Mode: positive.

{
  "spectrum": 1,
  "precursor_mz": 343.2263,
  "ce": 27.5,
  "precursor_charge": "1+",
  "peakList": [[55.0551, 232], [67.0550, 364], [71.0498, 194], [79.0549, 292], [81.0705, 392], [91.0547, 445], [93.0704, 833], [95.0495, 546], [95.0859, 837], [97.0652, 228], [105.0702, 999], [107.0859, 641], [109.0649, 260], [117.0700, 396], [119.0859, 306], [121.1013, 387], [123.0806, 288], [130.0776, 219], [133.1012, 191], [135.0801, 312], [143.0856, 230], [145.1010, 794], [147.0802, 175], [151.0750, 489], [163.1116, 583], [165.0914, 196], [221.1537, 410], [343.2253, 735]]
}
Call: Composition C22H31O3+; not identified further.
Peaks:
- m/z 55.0551 C4H7+
- m/z 67.0550 C5H7+
- m/z 71.0498 C4H7O+
- m/z 79.0549 C6H7+
- m/z 81.0705 C6H9+
- m/z 91.0547 C7H7+
- m/z 93.0704 C7H9+
- m/z 95.0495 C6H7O+
- m/z 95.0859 C7H11+
- m/z 97.0652 C6H9O+
- m/z 105.0702 C8H9+
- m/z 107.0859 C8H11+
- m/z 109.0649 C7H9O+
- m/z 117.0700 C9H9+
- m/z 119.0859 C9H11+
- m/z 121.1013 C9H13+
- m/z 123.0806 C8H11O+
- m/z 130.0776 C10H10+•
- m/z 133.1012 C10H13+
- m/z 135.0801 C9H11O+
- m/z 143.0856 C11H11+
- m/z 145.1010 C11H13+
- m/z 147.0802 C10H11O+
- m/z 151.0750 C9H11O2+
- m/z 163.1116 C11H15O+
- m/z 165.0914 C10H13O2+
- m/z 221.1537 C14H21O2+
- m/z 343.2253 C22H31O3+ (precursor)

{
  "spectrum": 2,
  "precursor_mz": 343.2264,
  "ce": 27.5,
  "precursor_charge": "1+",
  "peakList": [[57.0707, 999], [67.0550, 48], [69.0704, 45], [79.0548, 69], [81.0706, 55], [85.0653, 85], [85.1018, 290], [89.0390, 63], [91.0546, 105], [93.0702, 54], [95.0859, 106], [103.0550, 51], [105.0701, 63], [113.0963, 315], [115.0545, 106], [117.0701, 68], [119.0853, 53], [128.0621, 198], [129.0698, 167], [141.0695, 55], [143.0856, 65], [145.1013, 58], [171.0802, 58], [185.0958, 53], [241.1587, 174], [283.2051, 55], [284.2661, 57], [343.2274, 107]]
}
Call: Composition C22H31O3+; not identified further.
Peaks:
- m/z 57.0707 C4H9+
- m/z 67.0550 C5H7+
- m/z 69.0704 C5H9+
- m/z 79.0548 C6H7+
- m/z 81.0706 C6H9+
- m/z 85.0653 C5H9O+
- m/z 85.1018 C6H13+
- m/z 89.0390 C7H5+
- m/z 91.0546 C7H7+
- m/z 93.0702 C7H9+
- m/z 95.0859 C7H11+
- m/z 103.0550 C8H7+
- m/z 105.0701 C8H9+
- m/z 113.0963 C7H13O+
- m/z 115.0545 C9H7+
- m/z 117.0701 C9H9+
- m/z 119.0853 C9H11+
- m/z 128.0621 C10H8+•
- m/z 129.0698 C10H9+
- m/z 141.0695 C11H9+
- m/z 143.0856 C11H11+
- m/z 145.1013 C11H13+
- m/z 171.0802 C12H11O+
- m/z 185.0958 C13H13O+
- m/z 241.1587 C17H21O+
- m/z 283.2051 C20H27O+ loss of C2H4O2
- m/z 343.2274 C22H31O3+ (precursor)

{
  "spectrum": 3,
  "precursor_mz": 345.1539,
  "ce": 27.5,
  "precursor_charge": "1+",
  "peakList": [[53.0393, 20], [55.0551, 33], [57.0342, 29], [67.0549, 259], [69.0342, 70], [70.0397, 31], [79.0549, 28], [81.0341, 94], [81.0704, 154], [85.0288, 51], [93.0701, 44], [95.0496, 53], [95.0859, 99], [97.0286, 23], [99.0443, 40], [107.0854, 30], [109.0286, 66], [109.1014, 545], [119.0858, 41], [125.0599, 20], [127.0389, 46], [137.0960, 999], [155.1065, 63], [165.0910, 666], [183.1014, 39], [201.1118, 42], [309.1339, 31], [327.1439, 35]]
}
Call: Composition C16H25O8+; not identified further.
Peaks:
- m/z 67.0549 C5H7+
- m/z 69.0342 C4H5O+
- m/z 81.0341 C5H5O+
- m/z 81.0704 C6H9+
- m/z 85.0288 C4H5O2+
- m/z 93.0701 C7H9+
- m/z 95.0496 C6H7O+
- m/z 95.0859 C7H11+
- m/z 99.0443 C5H7O2+
- m/z 109.0286 C6H5O2+
- m/z 109.1014 C8H13+
- m/z 119.0858 C9H11+
- m/z 127.0389 C6H7O3+
- m/z 137.0960 C9H13O+
- m/z 155.1065 C9H15O2+
- m/z 165.0910 C10H13O2+
- m/z 201.1118 C10H17O4+

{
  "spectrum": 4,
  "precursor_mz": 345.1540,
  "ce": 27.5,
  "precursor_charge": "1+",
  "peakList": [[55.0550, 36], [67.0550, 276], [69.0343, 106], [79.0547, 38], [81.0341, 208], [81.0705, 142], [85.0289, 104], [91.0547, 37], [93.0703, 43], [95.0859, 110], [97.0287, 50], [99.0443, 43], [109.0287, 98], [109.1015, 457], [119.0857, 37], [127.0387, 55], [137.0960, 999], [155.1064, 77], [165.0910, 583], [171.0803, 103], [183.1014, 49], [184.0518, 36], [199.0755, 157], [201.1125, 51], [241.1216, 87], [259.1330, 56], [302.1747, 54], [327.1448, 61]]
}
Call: Composition C16H25O8+; not identified further.
Peaks:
- m/z 67.0550 C5H7+
- m/z 69.0343 C4H5O+
- m/z 81.0341 C5H5O+
- m/z 81.0705 C6H9+
- m/z 85.0289 C4H5O2+
- m/z 93.0703 C7H9+
- m/z 95.0859 C7H11+
- m/z 97.0287 C5H5O2+
- m/z 99.0443 C5H7O2+
- m/z 109.0287 C6H5O2+
- m/z 109.1015 C8H13+
- m/z 127.0387 C6H7O3+
- m/z 137.0960 C9H13O+
- m/z 155.1064 C9H15O2+
- m/z 165.0910 C10H13O2+
- m/z 171.0803 C12H11O+
- m/z 183.1014 C10H15O3+
- m/z 199.0755 C13H11O2+
- m/z 201.1125 C10H17O4+
- m/z 327.1448 C16H23O7+ loss of H2O

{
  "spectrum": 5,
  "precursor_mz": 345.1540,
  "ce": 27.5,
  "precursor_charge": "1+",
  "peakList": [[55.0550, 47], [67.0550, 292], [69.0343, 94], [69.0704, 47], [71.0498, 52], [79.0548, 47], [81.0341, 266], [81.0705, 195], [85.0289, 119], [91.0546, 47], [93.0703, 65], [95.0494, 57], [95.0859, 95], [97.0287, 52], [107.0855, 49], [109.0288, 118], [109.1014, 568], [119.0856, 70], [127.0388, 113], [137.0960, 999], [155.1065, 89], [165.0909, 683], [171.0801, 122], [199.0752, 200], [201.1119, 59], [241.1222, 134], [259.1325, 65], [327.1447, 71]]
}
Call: Composition C16H25O8+; not identified further.
Peaks:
- m/z 55.0550 C4H7+
- m/z 67.0550 C5H7+
- m/z 69.0343 C4H5O+
- m/z 69.0704 C5H9+
- m/z 71.0498 C4H7O+
- m/z 79.0548 C6H7+
- m/z 81.0341 C5H5O+
- m/z 81.0705 C6H9+
- m/z 85.0289 C4H5O2+
- m/z 91.0546 C7H7+
- m/z 93.0703 C7H9+
- m/z 95.0494 C6H7O+
- m/z 95.0859 C7H11+
- m/z 97.0287 C5H5O2+
- m/z 107.0855 C8H11+
- m/z 109.0288 C6H5O2+
- m/z 109.1014 C8H13+
- m/z 119.0856 C9H11+
- m/z 127.0388 C6H7O3+
- m/z 137.0960 C9H13O+
- m/z 155.1065 C9H15O2+
- m/z 165.0909 C10H13O2+
- m/z 171.0801 C12H11O+
- m/z 199.0752 C13H11O2+
- m/z 201.1119 C10H17O4+
- m/z 327.1447 C16H23O7+ loss of H2O

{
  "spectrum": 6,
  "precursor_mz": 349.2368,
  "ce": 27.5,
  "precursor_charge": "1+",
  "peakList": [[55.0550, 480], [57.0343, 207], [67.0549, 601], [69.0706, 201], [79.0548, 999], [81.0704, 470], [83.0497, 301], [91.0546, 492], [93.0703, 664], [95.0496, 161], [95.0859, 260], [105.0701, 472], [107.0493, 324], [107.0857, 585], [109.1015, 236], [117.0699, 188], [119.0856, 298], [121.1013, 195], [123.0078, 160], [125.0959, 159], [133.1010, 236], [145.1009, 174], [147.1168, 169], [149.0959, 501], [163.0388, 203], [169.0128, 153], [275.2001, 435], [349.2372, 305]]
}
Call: Composition C21H33O4+; not identified further.
Peaks:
- m/z 55.0550 C4H7+
- m/z 57.0343 C3H5O+
- m/z 67.0549 C5H7+
- m/z 69.0706 C5H9+
- m/z 79.0548 C6H7+
- m/z 81.0704 C6H9+
- m/z 83.0497 C5H7O+
- m/z 91.0546 C7H7+
- m/z 93.0703 C7H9+
- m/z 95.0496 C6H7O+
- m/z 95.0859 C7H11+
- m/z 105.0701 C8H9+
- m/z 107.0493 C7H7O+
- m/z 107.0857 C8H11+
- m/z 109.1015 C8H13+
- m/z 117.0699 C9H9+
- m/z 119.0856 C9H11+
- m/z 121.1013 C9H13+
- m/z 125.0959 C8H13O+
- m/z 133.1010 C10H13+
- m/z 145.1009 C11H13+
- m/z 147.1168 C11H15+
- m/z 149.0959 C10H13O+
- m/z 163.0388 C9H7O3+
- m/z 275.2001 C18H27O2+ loss of C3H6O2
- m/z 349.2372 C21H33O4+ (precursor)
Possible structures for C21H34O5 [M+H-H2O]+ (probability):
- CCC=CCC1C(=O)C=CC1CCCCCCCC(=O)OCC(O)CO 0.38
- other 0.62

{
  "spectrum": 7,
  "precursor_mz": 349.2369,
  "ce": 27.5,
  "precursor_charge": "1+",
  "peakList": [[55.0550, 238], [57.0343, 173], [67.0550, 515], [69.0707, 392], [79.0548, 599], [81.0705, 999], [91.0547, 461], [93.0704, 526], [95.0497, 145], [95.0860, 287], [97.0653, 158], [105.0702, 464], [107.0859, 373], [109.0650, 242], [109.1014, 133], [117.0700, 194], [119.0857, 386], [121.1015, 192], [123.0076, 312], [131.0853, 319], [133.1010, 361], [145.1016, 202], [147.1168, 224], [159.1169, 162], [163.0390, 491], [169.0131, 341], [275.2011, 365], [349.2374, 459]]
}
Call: Composition C21H33O4+; not identified further.
Peaks:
- m/z 55.0550 C4H7+
- m/z 57.0343 C3H5O+
- m/z 67.0550 C5H7+
- m/z 69.0707 C5H9+
- m/z 79.0548 C6H7+
- m/z 81.0705 C6H9+
- m/z 91.0547 C7H7+
- m/z 93.0704 C7H9+
- m/z 95.0497 C6H7O+
- m/z 95.0860 C7H11+
- m/z 97.0653 C6H9O+
- m/z 105.0702 C8H9+
- m/z 107.0859 C8H11+
- m/z 109.0650 C7H9O+
- m/z 109.1014 C8H13+
- m/z 117.0700 C9H9+
- m/z 119.0857 C9H11+
- m/z 121.1015 C9H13+
- m/z 131.0853 C10H11+
- m/z 133.1010 C10H13+
- m/z 145.1016 C11H13+
- m/z 147.1168 C11H15+
- m/z 159.1169 C12H15+
- m/z 163.0390 C9H7O3+
- m/z 275.2011 C18H27O2+ loss of C3H6O2
- m/z 349.2374 C21H33O4+ (precursor)
Possible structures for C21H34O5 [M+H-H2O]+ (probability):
- CCC=CCC1C(=O)C=CC1CCCCCCCC(=O)OCC(O)CO 0.38
- other 0.62

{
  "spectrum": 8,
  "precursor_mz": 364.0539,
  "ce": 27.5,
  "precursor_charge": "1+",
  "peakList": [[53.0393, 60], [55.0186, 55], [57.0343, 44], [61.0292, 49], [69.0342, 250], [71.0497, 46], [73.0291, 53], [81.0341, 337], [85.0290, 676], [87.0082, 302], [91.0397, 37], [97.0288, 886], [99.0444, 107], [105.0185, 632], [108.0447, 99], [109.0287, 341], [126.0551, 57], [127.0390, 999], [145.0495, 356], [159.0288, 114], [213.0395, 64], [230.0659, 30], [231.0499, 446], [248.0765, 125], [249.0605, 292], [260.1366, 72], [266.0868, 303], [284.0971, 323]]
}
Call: Composition C9H18NO12S+; not identified further.
Peaks:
- m/z 53.0393 C4H5+
- m/z 55.0186 C3H3O+
- m/z 57.0343 C3H5O+
- m/z 61.0292 C2H5O2+
- m/z 69.0342 C4H5O+
- m/z 71.0497 C4H7O+
- m/z 73.0291 C3H5O2+
- m/z 81.0341 C5H5O+
- m/z 85.0290 C4H5O2+
- m/z 87.0082 C3H3O3+
- m/z 97.0288 C5H5O2+
- m/z 99.0444 C5H7O2+
- m/z 105.0185 C3H5O4+
- m/z 109.0287 C6H5O2+
- m/z 127.0390 C6H7O3+
- m/z 145.0495 C6H9O4+
- m/z 159.0288 C6H7O5+
- m/z 266.0868 C9H16NO8+ loss of H2O4S
- m/z 284.0971 C9H18NO9+ loss of SO3

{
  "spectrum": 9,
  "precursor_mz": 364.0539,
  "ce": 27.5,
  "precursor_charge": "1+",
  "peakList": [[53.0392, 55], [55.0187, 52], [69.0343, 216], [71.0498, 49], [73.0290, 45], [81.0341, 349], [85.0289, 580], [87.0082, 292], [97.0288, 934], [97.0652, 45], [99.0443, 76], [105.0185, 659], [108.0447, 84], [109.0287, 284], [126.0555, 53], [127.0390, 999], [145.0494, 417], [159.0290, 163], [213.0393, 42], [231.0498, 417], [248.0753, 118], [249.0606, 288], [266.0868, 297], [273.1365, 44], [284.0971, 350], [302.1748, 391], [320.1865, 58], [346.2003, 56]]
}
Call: Composition C9H18NO12S+; not identified further.
Peaks:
- m/z 53.0392 C4H5+
- m/z 55.0187 C3H3O+
- m/z 69.0343 C4H5O+
- m/z 71.0498 C4H7O+
- m/z 73.0290 C3H5O2+
- m/z 81.0341 C5H5O+
- m/z 85.0289 C4H5O2+
- m/z 87.0082 C3H3O3+
- m/z 97.0288 C5H5O2+
- m/z 97.0652 C6H9O+
- m/z 99.0443 C5H7O2+
- m/z 105.0185 C3H5O4+
- m/z 109.0287 C6H5O2+
- m/z 127.0390 C6H7O3+
- m/z 145.0494 C6H9O4+
- m/z 159.0290 C6H7O5+
- m/z 266.0868 C9H16NO8+ loss of H2O4S
- m/z 284.0971 C9H18NO9+ loss of SO3

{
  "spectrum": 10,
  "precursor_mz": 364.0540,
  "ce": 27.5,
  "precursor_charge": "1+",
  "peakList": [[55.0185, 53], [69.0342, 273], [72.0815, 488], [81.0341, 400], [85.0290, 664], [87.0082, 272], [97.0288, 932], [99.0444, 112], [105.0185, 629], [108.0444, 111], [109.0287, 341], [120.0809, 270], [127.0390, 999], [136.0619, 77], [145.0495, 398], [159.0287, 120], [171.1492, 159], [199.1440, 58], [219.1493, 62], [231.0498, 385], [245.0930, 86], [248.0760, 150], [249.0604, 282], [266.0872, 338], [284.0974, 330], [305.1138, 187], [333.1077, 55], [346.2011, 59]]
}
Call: Composition C9H18NO12S+; not identified further.
Peaks:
- m/z 55.0185 C3H3O+
- m/z 69.0342 C4H5O+
- m/z 81.0341 C5H5O+
- m/z 85.0290 C4H5O2+
- m/z 87.0082 C3H3O3+
- m/z 97.0288 C5H5O2+
- m/z 99.0444 C5H7O2+
- m/z 105.0185 C3H5O4+
- m/z 109.0287 C6H5O2+
- m/z 127.0390 C6H7O3+
- m/z 145.0495 C6H9O4+
- m/z 159.0287 C6H7O5+
- m/z 266.0872 C9H16NO8+ loss of H2O4S
- m/z 284.0974 C9H18NO9+ loss of SO3

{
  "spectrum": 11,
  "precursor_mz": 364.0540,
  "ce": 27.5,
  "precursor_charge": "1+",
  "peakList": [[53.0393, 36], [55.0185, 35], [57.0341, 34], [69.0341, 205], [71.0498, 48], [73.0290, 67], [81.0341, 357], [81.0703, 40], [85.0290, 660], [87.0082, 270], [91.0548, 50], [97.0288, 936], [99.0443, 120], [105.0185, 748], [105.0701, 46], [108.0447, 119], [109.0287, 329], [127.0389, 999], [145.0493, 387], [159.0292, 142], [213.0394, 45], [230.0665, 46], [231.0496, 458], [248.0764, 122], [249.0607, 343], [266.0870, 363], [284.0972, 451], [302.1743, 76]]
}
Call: Composition C9H18NO12S+; not identified further.
Peaks:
- m/z 69.0341 C4H5O+
- m/z 71.0498 C4H7O+
- m/z 73.0290 C3H5O2+
- m/z 81.0341 C5H5O+
- m/z 81.0703 C6H9+
- m/z 85.0290 C4H5O2+
- m/z 87.0082 C3H3O3+
- m/z 91.0548 C7H7+
- m/z 97.0288 C5H5O2+
- m/z 99.0443 C5H7O2+
- m/z 105.0185 C3H5O4+
- m/z 105.0701 C8H9+
- m/z 109.0287 C6H5O2+
- m/z 127.0389 C6H7O3+
- m/z 145.0493 C6H9O4+
- m/z 159.0292 C6H7O5+
- m/z 266.0870 C9H16NO8+ loss of H2O4S
- m/z 284.0972 C9H18NO9+ loss of SO3

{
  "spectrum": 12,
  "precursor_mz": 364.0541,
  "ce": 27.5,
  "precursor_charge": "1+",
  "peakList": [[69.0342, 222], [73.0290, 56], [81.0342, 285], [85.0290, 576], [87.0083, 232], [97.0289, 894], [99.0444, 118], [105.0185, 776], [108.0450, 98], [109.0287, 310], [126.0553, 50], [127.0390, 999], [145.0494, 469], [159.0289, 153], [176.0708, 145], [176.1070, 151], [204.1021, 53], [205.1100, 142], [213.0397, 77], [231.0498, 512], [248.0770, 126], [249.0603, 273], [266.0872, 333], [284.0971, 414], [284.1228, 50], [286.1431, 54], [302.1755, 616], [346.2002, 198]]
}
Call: Composition C9H18NO12S+; not identified further.
Peaks:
- m/z 69.0342 C4H5O+
- m/z 73.0290 C3H5O2+
- m/z 81.0342 C5H5O+
- m/z 85.0290 C4H5O2+
- m/z 87.0083 C3H3O3+
- m/z 97.0289 C5H5O2+
- m/z 99.0444 C5H7O2+
- m/z 105.0185 C3H5O4+
- m/z 109.0287 C6H5O2+
- m/z 127.0390 C6H7O3+
- m/z 145.0494 C6H9O4+
- m/z 159.0289 C6H7O5+
- m/z 266.0872 C9H16NO8+ loss of H2O4S
- m/z 284.0971 C9H18NO9+ loss of SO3

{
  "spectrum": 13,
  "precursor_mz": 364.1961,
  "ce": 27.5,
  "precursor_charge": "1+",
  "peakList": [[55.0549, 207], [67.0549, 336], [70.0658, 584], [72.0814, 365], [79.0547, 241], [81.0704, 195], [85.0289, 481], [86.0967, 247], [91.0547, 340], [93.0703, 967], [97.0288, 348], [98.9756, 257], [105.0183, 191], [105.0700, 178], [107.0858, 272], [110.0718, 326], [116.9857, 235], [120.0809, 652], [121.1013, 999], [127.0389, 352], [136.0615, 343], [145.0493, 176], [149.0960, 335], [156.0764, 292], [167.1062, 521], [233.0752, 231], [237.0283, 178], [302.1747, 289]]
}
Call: Composition C16H30NO8+; not identified further.
Peaks:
- m/z 55.0549 C4H7+
- m/z 67.0549 C5H7+
- m/z 79.0547 C6H7+
- m/z 81.0704 C6H9+
- m/z 85.0289 C4H5O2+
- m/z 91.0547 C7H7+
- m/z 93.0703 C7H9+
- m/z 97.0288 C5H5O2+
- m/z 105.0183 C3H5O4+
- m/z 105.0700 C8H9+
- m/z 107.0858 C8H11+
- m/z 121.1013 C9H13+
- m/z 127.0389 C6H7O3+
- m/z 145.0493 C6H9O4+
- m/z 149.0960 C10H13O+
- m/z 167.1062 C10H15O2+

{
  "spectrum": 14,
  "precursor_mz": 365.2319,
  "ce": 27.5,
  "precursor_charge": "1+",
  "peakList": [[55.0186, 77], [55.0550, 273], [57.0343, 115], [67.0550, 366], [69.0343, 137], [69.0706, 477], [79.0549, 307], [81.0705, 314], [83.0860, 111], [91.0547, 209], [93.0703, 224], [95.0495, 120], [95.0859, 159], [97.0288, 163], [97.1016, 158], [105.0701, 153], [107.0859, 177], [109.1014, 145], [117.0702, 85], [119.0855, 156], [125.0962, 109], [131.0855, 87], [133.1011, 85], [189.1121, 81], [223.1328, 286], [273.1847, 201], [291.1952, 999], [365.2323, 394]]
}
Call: Composition C21H33O5+; not identified further.
Peaks:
- m/z 55.0186 C3H3O+
- m/z 55.0550 C4H7+
- m/z 57.0343 C3H5O+
- m/z 67.0550 C5H7+
- m/z 69.0343 C4H5O+
- m/z 69.0706 C5H9+
- m/z 79.0549 C6H7+
- m/z 81.0705 C6H9+
- m/z 83.0860 C6H11+
- m/z 91.0547 C7H7+
- m/z 93.0703 C7H9+
- m/z 95.0495 C6H7O+
- m/z 95.0859 C7H11+
- m/z 97.0288 C5H5O2+
- m/z 97.1016 C7H13+
- m/z 105.0701 C8H9+
- m/z 107.0859 C8H11+
- m/z 109.1014 C8H13+
- m/z 117.0702 C9H9+
- m/z 119.0855 C9H11+
- m/z 125.0962 C8H13O+
- m/z 131.0855 C10H11+
- m/z 133.1011 C10H13+
- m/z 189.1121 C9H17O4+
- m/z 223.1328 C13H19O3+
- m/z 273.1847 C18H25O2+ loss of C3H8O3
- m/z 291.1952 C18H27O3+ loss of C3H6O2
- m/z 365.2323 C21H33O5+ (precursor)

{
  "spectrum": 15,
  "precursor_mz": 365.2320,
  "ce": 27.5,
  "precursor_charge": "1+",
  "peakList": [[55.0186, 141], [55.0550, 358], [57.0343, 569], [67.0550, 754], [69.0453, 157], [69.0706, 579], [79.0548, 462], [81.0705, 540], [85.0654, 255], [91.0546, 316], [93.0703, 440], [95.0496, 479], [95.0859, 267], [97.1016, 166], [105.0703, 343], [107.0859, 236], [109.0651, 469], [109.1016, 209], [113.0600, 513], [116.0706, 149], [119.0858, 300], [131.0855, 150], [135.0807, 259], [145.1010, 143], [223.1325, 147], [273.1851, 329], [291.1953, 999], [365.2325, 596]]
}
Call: Composition C21H33O5+; not identified further.
Peaks:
- m/z 55.0186 C3H3O+
- m/z 55.0550 C4H7+
- m/z 57.0343 C3H5O+
- m/z 67.0550 C5H7+
- m/z 69.0706 C5H9+
- m/z 79.0548 C6H7+
- m/z 81.0705 C6H9+
- m/z 85.0654 C5H9O+
- m/z 91.0546 C7H7+
- m/z 93.0703 C7H9+
- m/z 95.0496 C6H7O+
- m/z 95.0859 C7H11+
- m/z 97.1016 C7H13+
- m/z 105.0703 C8H9+
- m/z 107.0859 C8H11+
- m/z 109.0651 C7H9O+
- m/z 109.1016 C8H13+
- m/z 113.0600 C6H9O2+
- m/z 119.0858 C9H11+
- m/z 131.0855 C10H11+
- m/z 135.0807 C9H11O+
- m/z 145.1010 C11H13+
- m/z 223.1325 C13H19O3+
- m/z 273.1851 C18H25O2+ loss of C3H8O3
- m/z 291.1953 C18H27O3+ loss of C3H6O2
- m/z 365.2325 C21H33O5+ (precursor)

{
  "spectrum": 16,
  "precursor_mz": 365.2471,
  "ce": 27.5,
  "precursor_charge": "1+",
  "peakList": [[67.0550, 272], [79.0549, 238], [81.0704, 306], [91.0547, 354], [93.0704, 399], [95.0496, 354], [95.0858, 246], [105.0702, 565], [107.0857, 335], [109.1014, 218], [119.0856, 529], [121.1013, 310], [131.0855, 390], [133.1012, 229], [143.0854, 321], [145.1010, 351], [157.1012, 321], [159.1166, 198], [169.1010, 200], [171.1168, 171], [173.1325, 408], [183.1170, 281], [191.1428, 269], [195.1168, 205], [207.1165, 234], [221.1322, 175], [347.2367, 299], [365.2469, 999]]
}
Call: Composition C25H33O2+; not identified further.
Peaks:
- m/z 67.0550 C5H7+
- m/z 79.0549 C6H7+
- m/z 81.0704 C6H9+
- m/z 91.0547 C7H7+
- m/z 93.0704 C7H9+
- m/z 95.0496 C6H7O+
- m/z 95.0858 C7H11+
- m/z 105.0702 C8H9+
- m/z 107.0857 C8H11+
- m/z 109.1014 C8H13+
- m/z 119.0856 C9H11+
- m/z 121.1013 C9H13+
- m/z 131.0855 C10H11+
- m/z 133.1012 C10H13+
- m/z 143.0854 C11H11+
- m/z 145.1010 C11H13+
- m/z 157.1012 C12H13+
- m/z 159.1166 C12H15+
- m/z 169.1010 C13H13+
- m/z 171.1168 C13H15+
- m/z 173.1325 C13H17+
- m/z 183.1170 C14H15+
- m/z 191.1428 C13H19O+
- m/z 195.1168 C15H15+
- m/z 207.1165 C16H15+
- m/z 221.1322 C17H17+
- m/z 347.2367 C25H31O+ loss of H2O
- m/z 365.2469 C25H33O2+ (precursor)

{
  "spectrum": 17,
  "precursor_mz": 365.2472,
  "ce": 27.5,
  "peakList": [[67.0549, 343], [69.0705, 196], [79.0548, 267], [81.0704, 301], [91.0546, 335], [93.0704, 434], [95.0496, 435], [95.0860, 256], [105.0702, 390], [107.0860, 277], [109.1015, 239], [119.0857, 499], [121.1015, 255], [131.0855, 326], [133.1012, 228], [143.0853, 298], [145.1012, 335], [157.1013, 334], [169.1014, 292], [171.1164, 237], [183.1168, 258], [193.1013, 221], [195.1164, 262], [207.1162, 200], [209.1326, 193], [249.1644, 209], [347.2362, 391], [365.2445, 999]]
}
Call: Unknown.

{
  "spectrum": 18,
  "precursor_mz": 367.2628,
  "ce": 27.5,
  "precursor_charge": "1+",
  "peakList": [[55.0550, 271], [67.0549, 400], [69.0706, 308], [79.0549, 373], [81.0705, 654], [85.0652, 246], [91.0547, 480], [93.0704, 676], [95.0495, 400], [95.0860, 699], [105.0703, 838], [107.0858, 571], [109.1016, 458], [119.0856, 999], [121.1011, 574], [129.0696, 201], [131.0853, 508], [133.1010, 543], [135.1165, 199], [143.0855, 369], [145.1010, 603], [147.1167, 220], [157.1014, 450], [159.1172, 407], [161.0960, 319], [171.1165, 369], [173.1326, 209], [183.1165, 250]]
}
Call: Composition C25H35O2+; not identified further. Class: Prenol lipids.
Peaks:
- m/z 55.0550 C4H7+
- m/z 67.0549 C5H7+
- m/z 69.0706 C5H9+
- m/z 79.0549 C6H7+
- m/z 81.0705 C6H9+
- m/z 85.0652 C5H9O+
- m/z 91.0547 C7H7+
- m/z 93.0704 C7H9+
- m/z 95.0495 C6H7O+
- m/z 95.0860 C7H11+
- m/z 105.0703 C8H9+
- m/z 107.0858 C8H11+
- m/z 109.1016 C8H13+
- m/z 119.0856 C9H11+
- m/z 121.1011 C9H13+
- m/z 129.0696 C10H9+
- m/z 131.0853 C10H11+
- m/z 133.1010 C10H13+
- m/z 135.1165 C10H15+
- m/z 143.0855 C11H11+
- m/z 145.1010 C11H13+
- m/z 147.1167 C11H15+
- m/z 157.1014 C12H13+
- m/z 159.1172 C12H15+
- m/z 161.0960 C11H13O+
- m/z 171.1165 C13H15+
- m/z 173.1326 C13H17+
- m/z 183.1165 C14H15+
Possible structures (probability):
- CC(C=O)=CC=CC=C(C)C=CC=C(C)C=CC1C(C)=CC(O)CC1(C)C as [M+H]+ 0.19
- CC(C=O)=CC=CC=C(C)C=CC=C(C)C=CC1(O)C(C)(C)CCCC1(C)O as [M+H-H2O]+ 0.08
- other 0.73

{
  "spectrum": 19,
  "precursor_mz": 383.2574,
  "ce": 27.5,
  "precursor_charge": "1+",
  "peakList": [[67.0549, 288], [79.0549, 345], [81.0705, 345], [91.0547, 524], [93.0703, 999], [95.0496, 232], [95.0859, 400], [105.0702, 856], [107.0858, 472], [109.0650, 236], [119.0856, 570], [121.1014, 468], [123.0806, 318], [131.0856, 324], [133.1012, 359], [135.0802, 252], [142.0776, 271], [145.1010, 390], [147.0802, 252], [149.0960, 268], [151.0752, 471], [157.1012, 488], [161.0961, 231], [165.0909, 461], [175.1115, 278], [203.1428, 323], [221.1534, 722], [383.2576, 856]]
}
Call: C25H35O3+; most likely C25H34O3 as [M+H]+. No structure assigned.
Peaks:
- m/z 67.0549 C5H7+
- m/z 79.0549 C6H7+
- m/z 81.0705 C6H9+
- m/z 91.0547 C7H7+
- m/z 93.0703 C7H9+
- m/z 95.0496 C6H7O+
- m/z 95.0859 C7H11+
- m/z 105.0702 C8H9+
- m/z 107.0858 C8H11+
- m/z 109.0650 C7H9O+
- m/z 119.0856 C9H11+
- m/z 121.1014 C9H13+
- m/z 123.0806 C8H11O+
- m/z 131.0856 C10H11+
- m/z 133.1012 C10H13+
- m/z 135.0802 C9H11O+
- m/z 142.0776 C11H10+•
- m/z 145.1010 C11H13+
- m/z 147.0802 C10H11O+
- m/z 149.0960 C10H13O+
- m/z 151.0752 C9H11O2+
- m/z 157.1012 C12H13+
- m/z 161.0961 C11H13O+
- m/z 165.0909 C10H13O2+
- m/z 175.1115 C12H15O+
- m/z 203.1428 C14H19O+
- m/z 221.1534 C14H21O2+
- m/z 383.2576 C25H35O3+ (precursor)
Possible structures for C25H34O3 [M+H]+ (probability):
- 5,6-epoxy-3-hydroxy-5,6-dihydro-12'-apo-beta-caroten-12'-al, CC(C=O)=CC=CC=C(C)C=CC=C(C)C=CC12OC1(C)CC(O)CC2(C)C 0.25
- CC(C=O)=CC=CC=C(C)C=CC=C(C)C=C=C1C(C)(C)CC(O)CC1(C)O 0.04
- CC(C=CC=C(C)C=CC1=C(C)C(=O)C(O)CC1(C)C)=CC=CC=C(C)CO (in silico) 0.03
- other 0.68

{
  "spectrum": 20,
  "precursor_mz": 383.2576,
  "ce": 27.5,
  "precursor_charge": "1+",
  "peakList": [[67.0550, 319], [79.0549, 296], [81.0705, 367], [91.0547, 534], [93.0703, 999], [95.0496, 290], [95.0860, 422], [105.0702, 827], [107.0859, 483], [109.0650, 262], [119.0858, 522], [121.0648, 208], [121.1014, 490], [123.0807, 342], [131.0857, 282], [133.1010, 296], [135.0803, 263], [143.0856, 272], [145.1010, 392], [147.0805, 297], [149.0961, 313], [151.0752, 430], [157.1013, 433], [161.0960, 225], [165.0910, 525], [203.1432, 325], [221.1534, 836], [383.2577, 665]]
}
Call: Composition C25H35O3+; not identified further.
Peaks:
- m/z 67.0550 C5H7+
- m/z 79.0549 C6H7+
- m/z 81.0705 C6H9+
- m/z 91.0547 C7H7+
- m/z 93.0703 C7H9+
- m/z 95.0496 C6H7O+
- m/z 95.0860 C7H11+
- m/z 105.0702 C8H9+
- m/z 107.0859 C8H11+
- m/z 109.0650 C7H9O+
- m/z 119.0858 C9H11+
- m/z 121.0648 C8H9O+
- m/z 121.1014 C9H13+
- m/z 123.0807 C8H11O+
- m/z 131.0857 C10H11+
- m/z 133.1010 C10H13+
- m/z 135.0803 C9H11O+
- m/z 143.0856 C11H11+
- m/z 145.1010 C11H13+
- m/z 147.0805 C10H11O+
- m/z 149.0961 C10H13O+
- m/z 151.0752 C9H11O2+
- m/z 157.1013 C12H13+
- m/z 161.0960 C11H13O+
- m/z 165.0910 C10H13O2+
- m/z 203.1432 C14H19O+
- m/z 221.1534 C14H21O2+
- m/z 383.2577 C25H35O3+ (precursor)

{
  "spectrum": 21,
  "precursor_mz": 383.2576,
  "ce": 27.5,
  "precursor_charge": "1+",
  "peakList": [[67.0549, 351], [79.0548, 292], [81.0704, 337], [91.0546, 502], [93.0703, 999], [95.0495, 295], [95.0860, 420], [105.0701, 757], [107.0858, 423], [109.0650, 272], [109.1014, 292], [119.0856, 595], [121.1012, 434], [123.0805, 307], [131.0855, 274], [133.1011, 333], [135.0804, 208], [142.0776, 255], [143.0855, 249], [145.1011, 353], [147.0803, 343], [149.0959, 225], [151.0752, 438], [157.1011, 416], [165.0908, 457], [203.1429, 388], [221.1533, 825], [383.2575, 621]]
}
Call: C25H35O3+; most likely C25H34O3 as [M+H]+. No structure assigned. Class: Prenol lipids.
Peaks:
- m/z 67.0549 C5H7+
- m/z 79.0548 C6H7+
- m/z 81.0704 C6H9+
- m/z 91.0546 C7H7+
- m/z 93.0703 C7H9+
- m/z 95.0495 C6H7O+
- m/z 95.0860 C7H11+
- m/z 105.0701 C8H9+
- m/z 107.0858 C8H11+
- m/z 109.0650 C7H9O+
- m/z 109.1014 C8H13+
- m/z 119.0856 C9H11+
- m/z 121.1012 C9H13+
- m/z 123.0805 C8H11O+
- m/z 131.0855 C10H11+
- m/z 133.1011 C10H13+
- m/z 135.0804 C9H11O+
- m/z 142.0776 C11H10+•
- m/z 143.0855 C11H11+
- m/z 145.1011 C11H13+
- m/z 147.0803 C10H11O+
- m/z 149.0959 C10H13O+
- m/z 151.0752 C9H11O2+
- m/z 157.1011 C12H13+
- m/z 165.0908 C10H13O2+
- m/z 203.1429 C14H19O+
- m/z 221.1533 C14H21O2+
- m/z 383.2575 C25H35O3+ (precursor)
Possible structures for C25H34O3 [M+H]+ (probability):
- 5,6-epoxy-3-hydroxy-5,6-dihydro-12'-apo-beta-caroten-12'-al, CC(C=O)=CC=CC=C(C)C=CC=C(C)C=CC12OC1(C)CC(O)CC2(C)C 0.25
- CC(C=O)=CC=CC=C(C)C=CC=C(C)C=C=C1C(C)(C)CC(O)CC1(C)O 0.04
- CC(C=CC=C(C)C=CC1=C(C)C(=O)C(O)CC1(C)C)=CC=CC=C(C)CO (in silico) 0.03
- other 0.68

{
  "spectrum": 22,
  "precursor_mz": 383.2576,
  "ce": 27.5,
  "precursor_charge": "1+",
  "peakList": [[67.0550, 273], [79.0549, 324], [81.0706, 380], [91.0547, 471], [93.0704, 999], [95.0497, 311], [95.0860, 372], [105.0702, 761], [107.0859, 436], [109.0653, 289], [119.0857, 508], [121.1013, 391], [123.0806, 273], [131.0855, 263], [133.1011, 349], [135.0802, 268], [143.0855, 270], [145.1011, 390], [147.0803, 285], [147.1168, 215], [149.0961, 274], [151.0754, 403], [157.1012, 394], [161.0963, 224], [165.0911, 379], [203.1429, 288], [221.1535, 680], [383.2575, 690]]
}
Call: C25H35O3+; most likely C25H34O3 as [M+H]+. No structure assigned.
Peaks:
- m/z 67.0550 C5H7+
- m/z 79.0549 C6H7+
- m/z 81.0706 C6H9+
- m/z 91.0547 C7H7+
- m/z 93.0704 C7H9+
- m/z 95.0497 C6H7O+
- m/z 95.0860 C7H11+
- m/z 105.0702 C8H9+
- m/z 107.0859 C8H11+
- m/z 109.0653 C7H9O+
- m/z 119.0857 C9H11+
- m/z 121.1013 C9H13+
- m/z 123.0806 C8H11O+
- m/z 131.0855 C10H11+
- m/z 133.1011 C10H13+
- m/z 135.0802 C9H11O+
- m/z 143.0855 C11H11+
- m/z 145.1011 C11H13+
- m/z 147.0803 C10H11O+
- m/z 147.1168 C11H15+
- m/z 149.0961 C10H13O+
- m/z 151.0754 C9H11O2+
- m/z 157.1012 C12H13+
- m/z 161.0963 C11H13O+
- m/z 165.0911 C10H13O2+
- m/z 203.1429 C14H19O+
- m/z 221.1535 C14H21O2+
- m/z 383.2575 C25H35O3+ (precursor)
Possible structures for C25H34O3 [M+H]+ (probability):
- 5,6-epoxy-3-hydroxy-5,6-dihydro-12'-apo-beta-caroten-12'-al, CC(C=O)=CC=CC=C(C)C=CC=C(C)C=CC12OC1(C)CC(O)CC2(C)C 0.25
- CC(C=O)=CC=CC=C(C)C=CC=C(C)C=C=C1C(C)(C)CC(O)CC1(C)O 0.04
- CC(C=CC=C(C)C=CC1=C(C)C(=O)C(O)CC1(C)C)=CC=CC=C(C)CO (in silico) 0.03
- other 0.68

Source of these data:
Study organism: Oenanthe javanica
MS platform: Q Exactive
Study: Reference metabolome of Oenanthe javanica, several tissues, redundant spectra removed
